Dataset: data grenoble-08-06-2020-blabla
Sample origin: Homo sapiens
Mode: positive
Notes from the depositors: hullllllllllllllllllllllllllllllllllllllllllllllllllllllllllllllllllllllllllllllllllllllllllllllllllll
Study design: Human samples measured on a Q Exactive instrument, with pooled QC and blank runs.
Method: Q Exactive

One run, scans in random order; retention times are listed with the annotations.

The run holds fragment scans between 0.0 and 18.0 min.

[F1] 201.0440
- 70.0658  11 <C4H8N+>
- 113.0712  9 <C5H9N2O+ (CN2OS lost)>
- 114.0550  9 <C5H8NO2+ (CHN3S lost)>
- 116.0279  19 <C3H6N3S+ (C3H3NO2 lost)>
- 125.0043  36 <C4H3N3S+•>
- 126.0122  100 <C4H4N3S+ (C2H5NO2 lost)>
- 127.0391  8
- 144.0226  87 <C4H6N3OS+ (C2H3NO lost)>
- 156.0225  22 <C5H6N3OS+ (CH3NO lost)>
- 201.0439  48 <C6H9N4O2S+ precursor>
Call: Ion C6H9N4O2S+, likely [M+H]+ of C6H8N4O2S; structure open. Elutes at 85 s.
Candidates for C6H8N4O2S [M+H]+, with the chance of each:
  2-(2-amino-1,3-thiazol-4-yl)-2-methoxyiminoacetamide, CON=C(C(N)=O)c1csc(N)n1, p=0.51
  something else, p=0.49

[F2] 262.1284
- 60.0815  24 <C3H10N+>
- 85.0290  100 <C4H5O2+>
- 101.0236  5 <C4H5O3+>
- 103.0394  9 <C4H7O3+>
- 129.0184  6 <C5H5O4+>
- 166.0258  6
- 175.0314  21
- 203.0546  6
- 216.9925  7
- 262.1279  91 <C11H20NO6+ precursor>
Call: acylcarnitine; CAR 4:1;O2; C11H19NO6; [M+H]+. Only the carbons, unsaturation and extra oxygens of the chain are known. Elutes at 80 s.

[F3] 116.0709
- 55.0186  1
- 57.0343  2
- 70.0658  100 <C4H8N+ (CH2O2 lost)>
- 71.0498  37 <C4H7O+ (CH3NO lost)>
- 88.0763  1
- 98.0604  3
- 99.0444  22 <C5H7O2+ (NH3 lost)>
- 116.0708  37 <C5H10NO2+ precursor>
Call: The ion is C5H10NO2+. Elutes at 113 s.

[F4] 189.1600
- 56.0503  12 <C3H6N+>
- 60.0816  33 <C3H10N+>
- 70.0658  16 <C4H8N+>
- 84.0813  100 <C5H10N+>
- 102.0553  30 <C4H8NO2+ (C5H13N lost)>
- 130.0863  63 <C6H12NO2+ (C3H9N lost)>
- 144.1131  29
- 147.0248  12
- 172.1078  9
- 189.1598  44 <C9H21N2O2+ precursor>
Call: The ion is C9H21N2O2+. Elutes at 50 s.
Candidates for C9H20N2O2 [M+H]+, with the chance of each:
  Nepsilon,nepsilon,nepsilon-trimethyllysine, C[N+](C)(C)CCCCC(N)C(=O)[O-], p=0.24
  something else, p=0.76

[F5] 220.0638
- 56.0502  7 <C3H6N+>
- 81.0576  3
- 84.0450  43 <C4H6NO+>
- 88.0398  100 <C3H6NO2+>
- 112.0394  8 <C5H6NO2+>
- 130.0499  96 <C5H8NO3+ (C3H6OS lost)>
- 162.0219  3
- 174.0578  5
- 178.0530  4 <C6H12NO3S+ (C2H2O lost)>
- 191.9832  3
Call: Ion C8H14NO4S+, likely [M+H]+ of C8H13NO4S; structure open. Class: Carboxylic acids and derivatives. Elutes at 220 s.
Candidates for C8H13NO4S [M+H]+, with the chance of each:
  N-acetylalliin, C=CCS(=O)CC(NC(C)=O)C(=O)O, p=0.13
  something else, p=0.87

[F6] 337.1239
- 73.0290  16 <C3H5O2+>
- 74.0606  16 <C3H8NO+>
- 86.0606  32 <C4H8NO+>
- 114.0552  18 <C5H8NO2+>
- 132.0655  98 <C5H10NO3+>
- 160.0603  66 <C6H10NO4+>
- 169.0355  49 <C4H9O7+>
- 176.0915  16 <C7H14NO4+>
- 204.0865  47 <C8H14NO5+>
- 337.1236  100 <C12H21N2O9+ precursor>
Call: Ion C12H21N2O9+, likely [M+H]+ of C12H20N2O9; structure open. Class: Carboxylic acids and derivatives. Elutes at 79 s.
Candidates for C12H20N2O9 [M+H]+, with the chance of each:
  O=C(O)CN(CCOCCN(CC(=O)O)CC(=O)O)CC(=O)O, p=0.30
  O=C(O)CN(CCN(CC(=O)O)CC(=O)OCCO)CC(=O)O, p=0.18
  something else, p=0.52

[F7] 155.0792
- 86.9932  10
- 100.0248  16
- 105.0037  14
- 109.1018  8
- 118.0352  9
- 128.0193  39
- 137.0685  12 <C5H10N2NaO+ (H2O lost)>
- 138.0527  100 <C5H9NNaO2+ (NH3 lost)>
- 146.0301  12
- 155.0791  87 <C5H12N2NaO2+ precursor>
Call: Best structure, with high confidence: Ornithine, NCCCC(N)C(=O)O (C5H12N2O2, [M+Na]+). Class: Carboxylic acids and derivatives. Elutes at 45 s.
Candidates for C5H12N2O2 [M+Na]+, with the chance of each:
  Ornithine, NCCCC(N)C(=O)O, p=0.93
  something else, p=0.07

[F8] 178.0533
- 72.0815  41
- 74.0243  11 <C2H4NO2+>
- 88.0399  100 <C3H6NO2+ (C3H6OS lost)>
- 102.0555  8
- 102.0919  10
- 103.0587  12
- 103.0951  11
- 118.0864  21
- 120.0117  12 <C3H6NO2S+ (C3H6O lost)>
- 137.0140  19
Call: C6H11NO3S, [M+H]+: 2-amino-3-prop-2-enylsulfinylpropanoic acid or an isomer (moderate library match). C(N)(CS(=O)CC=C)C(=O)O. Elutes at 72 s.

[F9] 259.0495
- 71.9910  6 <C2H2NS+>
- 74.0242  9 <C2H4NO2+>
- 99.0016  7 <C3H3N2S+>
- 116.0279  21 <C3H6N3S+>
- 125.0043  17 <C4H3N3S+•>
- 126.0121  82 <C4H4N3S+>
- 140.9990  4
- 144.0226  100 <C4H6N3OS+>
- 156.0224  7 <C5H6N3OS+>
- 259.0494  63 <C8H11N4O4S+ precursor>
Call: Ion C8H11N4O4S+, likely [M+H]+ of C8H10N4O4S; structure open. Elutes at 221 s.
Candidates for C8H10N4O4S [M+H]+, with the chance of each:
  CON=C(C(=O)NCC(=O)O)c1csc(N)n1 (in silico), p=0.20
  Nc1nc(C(C=O)=NOCC(N)C(=O)O)cs1, p=0.04
  something else, p=0.76

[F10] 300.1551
- 57.0343  2
- 95.0608  49 <C5H7N2+>
- 112.0872  18 <C5H10N3+>
- 150.1026  12 <C8H12N3+>
- 168.1131  100 <C8H14N3O+>
- 300.1551  48 <C13H22N3O5+ precursor>
Call: Ion C13H22N3O5+, likely [M+H]+ of C13H21N3O5; structure open. Elutes at 89 s.
Candidates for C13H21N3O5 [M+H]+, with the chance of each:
  CCC(=O)NCCc1cn(C2OC(CO)C(O)C2O)cn1, p=0.35
  something else, p=0.65

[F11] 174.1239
- 57.0455  16 <C2H5N2+>
- 71.0611  23 <C3H7N2+>
- 86.0608  7 <C4H8NO+ (C3H8N2O lost)>
- 87.0446  26 <C4H7O2+ (C3H9N3 lost)>
- 104.0710  12 <C4H10NO2+ (C3H6N2 lost)>
- 118.0653  5
- 132.0806  8
- 143.0812  5 <C6H11N2O2+ (CH5N lost)>
- 146.0598  5
- 174.1247  100 <C7H16N3O2+ precursor>
Call: Ion C7H16N3O2+, likely [M+H]+ of C7H15N3O2; structure open. Class: Carboxylic acids and derivatives. Elutes at 137 s.
Candidates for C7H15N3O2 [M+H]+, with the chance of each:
  CN=C(NC)NCCCC(=O)O (in silico), p=0.23
  something else, p=0.77

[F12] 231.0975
- 56.0503  14 <C3H6N+>
- 70.0658  8 <C4H8N+>
- 98.0604  8 <C5H8NO+>
- 116.0708  31 <C5H10NO2+>
- 143.0815  100 <C6H11N2O2+ (C3H4O3 lost)>
- 159.1128  7 <C7H15N2O2+ (C2O3 lost)>
- 171.0763  14 <C7H11N2O3+ (C2H4O2 lost)>
- 203.1024  18
- 213.0868  74 <C9H13N2O4+ (H2O lost)>
- 231.0976  34 <C9H15N2O5+ precursor>
Call: Ion C9H15N2O5+, likely [M+H]+ of C9H14N2O5; structure open. Class: Carboxylic acids and derivatives. Elutes at 72 s.
